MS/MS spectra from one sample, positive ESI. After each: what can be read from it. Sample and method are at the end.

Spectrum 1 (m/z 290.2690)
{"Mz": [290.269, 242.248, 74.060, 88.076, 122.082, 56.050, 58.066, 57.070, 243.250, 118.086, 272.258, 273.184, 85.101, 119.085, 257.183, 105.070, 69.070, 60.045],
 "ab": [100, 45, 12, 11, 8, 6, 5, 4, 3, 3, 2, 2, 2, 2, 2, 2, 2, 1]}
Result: Ion formula C16H36NO3+; adduct and structure open. Likely class: Organonitrogen compounds. Elutes at 5.1 min.
Fragment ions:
- 56.050 C3H6N+
- 57.070 C4H9+
- 58.066 C3H8N+
- 74.060 C3H8NO+
- 88.076 C4H10NO+
- 118.086 C5H12NO2+
- 122.082 C4H12NO3+
- 242.248 C15H32NO+ loss of CH4O2
- 272.258 C16H34NO2+ loss of H2O
- 290.269 C16H36NO3+ (precursor)

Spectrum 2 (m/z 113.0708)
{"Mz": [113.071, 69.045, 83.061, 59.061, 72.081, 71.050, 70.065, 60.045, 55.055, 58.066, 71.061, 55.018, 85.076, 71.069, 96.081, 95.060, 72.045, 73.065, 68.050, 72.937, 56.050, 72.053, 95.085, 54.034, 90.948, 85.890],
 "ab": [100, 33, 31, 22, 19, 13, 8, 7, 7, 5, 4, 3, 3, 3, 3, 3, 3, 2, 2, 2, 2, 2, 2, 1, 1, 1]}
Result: Ion formula C5H9N2O+; adduct and structure open. Elutes at 11.8 min.
Fragment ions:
- 54.034 C3H4N+ loss of C2H5NO
- 55.018 C3H3O+ loss of C2H6N2
- 55.055 C4H7+ loss of CH2N2O
- 56.050 C3H6N+ loss of C2H3NO
- 58.066 C3H8N+ loss of C2HNO
- 59.061 C2H7N2+ loss of C3H2O
- 60.045 C2H6NO+ loss of C3H3N
- 68.050 C4H6N+ loss of CH3NO
- 69.045 C3H5N2+ loss of C2H4O
- 70.065 C4H8N+ loss of HNCO
- 71.050 C4H7O+ loss of CH2N2
- 71.061 C3H7N2+ loss of C2H2O
- 72.045 C3H6NO+ loss of C2H3N
- 73.065 C4H9O+ loss of CN2
- 83.061 C4H7N2+ loss of CH2O
- 85.076 C4H9N2+ loss of CO
- 95.060 C5H7N2+ loss of H2O
- 113.071 C5H9N2O+ (precursor)

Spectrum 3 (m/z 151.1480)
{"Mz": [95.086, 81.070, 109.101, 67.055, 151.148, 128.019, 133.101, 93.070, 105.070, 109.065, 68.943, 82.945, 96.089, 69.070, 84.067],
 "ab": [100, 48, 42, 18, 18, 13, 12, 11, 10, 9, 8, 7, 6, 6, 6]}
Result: Ion formula C11H19+; adduct and structure open. Elutes at 7.1 min.
Fragment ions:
- 67.055 C5H7+ loss of C6H12
- 69.070 C5H9+ loss of C6H10
- 81.070 C6H9+ loss of C5H10
- 93.070 C7H9+ loss of C4H10
- 95.086 C7H11+ loss of C4H8
- 109.101 C8H13+ loss of C3H6
- 151.148 C11H19+ (precursor)

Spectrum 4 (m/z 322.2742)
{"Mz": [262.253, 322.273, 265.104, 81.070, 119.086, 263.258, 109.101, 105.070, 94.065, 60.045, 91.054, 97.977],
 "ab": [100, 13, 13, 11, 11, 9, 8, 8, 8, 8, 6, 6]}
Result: Ion formula C20H36NO2+; adduct and structure open. Elutes at 6.4 min.
Fragment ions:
- 60.045 C2H6NO+
- 81.070 C6H9+
- 91.054 C7H7+
- 94.065 C6H8N+
- 105.070 C8H9+
- 109.101 C8H13+
- 119.086 C9H11+
- 262.253 C18H32N+ loss of C2H4O2
- 322.273 C20H36NO2+ (precursor)

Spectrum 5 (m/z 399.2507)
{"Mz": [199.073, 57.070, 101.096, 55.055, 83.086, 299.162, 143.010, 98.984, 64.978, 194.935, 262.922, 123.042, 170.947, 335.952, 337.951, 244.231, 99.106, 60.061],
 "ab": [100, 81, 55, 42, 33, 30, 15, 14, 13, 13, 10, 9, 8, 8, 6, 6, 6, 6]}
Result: Ion formula C18H40O7P+; adduct and structure open. Elutes at 6.5 min.
Fragment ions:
- 55.055 C4H7+
- 57.070 C4H9+
- 83.086 C6H11+
- 98.984 H4O4P+
- 101.096 C6H13O+
- 143.010 C2H8O5P+
- 199.073 C6H16O5P+
- 299.162 C12H28O6P+

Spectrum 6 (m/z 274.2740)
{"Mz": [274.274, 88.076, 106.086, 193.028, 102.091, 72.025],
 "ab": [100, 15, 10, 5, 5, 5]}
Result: Ion formula C16H36NO2+; adduct and structure open. Elutes at 8.5 min.
Ranked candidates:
- Palmitic acid, CCCCCCCCCCCCCCCC(=O)O as [M+NH4]+ (0.30)
- Lauryldiethanolamine, CCCCCCCCCCCCN(CCO)CCO as [M+H]+ (0.30)
- something else (0.40)
Fragment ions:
- 88.076 C4H10NO+
- 102.091 C5H12NO+
- 106.086 C4H12NO2+
- 274.274 C16H36NO2+ (precursor)

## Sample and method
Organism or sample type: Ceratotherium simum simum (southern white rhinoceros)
Instrument: Q Exactive
Preparation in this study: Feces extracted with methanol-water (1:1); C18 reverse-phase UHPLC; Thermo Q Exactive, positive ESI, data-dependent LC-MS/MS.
Extract: methanol-water (1:1)
Latitude and longitude as deposited: 32.88 N, 117.23 W
Method: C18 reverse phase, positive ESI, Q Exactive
Sex: female
Health: healthy
Setting: zoo
Material: feces
Project: SD Zoo - Rhino fecal samples 2019
MassIVE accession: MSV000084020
